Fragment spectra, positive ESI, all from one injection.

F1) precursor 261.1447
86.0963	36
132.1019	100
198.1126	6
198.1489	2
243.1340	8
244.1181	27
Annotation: C11H20N2O5, [M+H]+: gamma-Glutamylleucine or an isomer (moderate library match). OC(=O)C(CC(C)C)NC(=O)CCC(N)C(=O)O. Belongs to Carboxylic acids and derivatives. Elutes at 3.8 min.
Peak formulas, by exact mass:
- 86.0963: C5H12N+
- 132.1019: C6H14NO2+
- 198.1126: C10H16NO3+ (loss of CH5NO2)
- 243.1340: C11H19N2O4+ (loss of H2O)
- 244.1181: C11H18NO5+ (loss of NH3)

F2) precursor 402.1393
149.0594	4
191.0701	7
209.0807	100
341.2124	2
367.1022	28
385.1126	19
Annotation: Ion C17H24NO10+, likely [M+NH4]+ of C17H20O10; structure open. (p = 0.99). Elutes at 4.7 min.
Peak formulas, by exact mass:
- 149.0594: C9H9O2+
- 191.0701: C11H11O3+
- 209.0807: C11H13O4+
- 367.1022: C17H19O9+ (loss of H2O + NH3)
- 385.1126: C17H21O10+ (loss of NH3)

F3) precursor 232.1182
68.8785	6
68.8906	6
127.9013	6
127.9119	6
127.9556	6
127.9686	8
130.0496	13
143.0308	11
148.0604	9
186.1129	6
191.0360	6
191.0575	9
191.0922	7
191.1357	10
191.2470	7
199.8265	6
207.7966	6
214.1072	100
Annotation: Ion formula C10H18NO5+; adduct and structure open. (p = 0.94). Elutes at 4.7 min.
Peak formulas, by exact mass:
- 130.0496: C5H8NO3+
- 148.0604: C5H10NO4+ (loss of C5H8O)
- 186.1129: C9H16NO3+ (loss of CH2O2)
- 214.1072: C10H16NO4+ (loss of H2O)

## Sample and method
Acquired on: LTQ Orbitrap
Study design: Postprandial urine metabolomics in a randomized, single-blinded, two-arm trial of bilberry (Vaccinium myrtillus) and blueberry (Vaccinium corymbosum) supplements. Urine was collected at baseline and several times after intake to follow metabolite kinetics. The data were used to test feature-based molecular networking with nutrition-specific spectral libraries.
Sample: method: positive ionization, DDA, LTQ Orbitrap; run type: pooled QC
Data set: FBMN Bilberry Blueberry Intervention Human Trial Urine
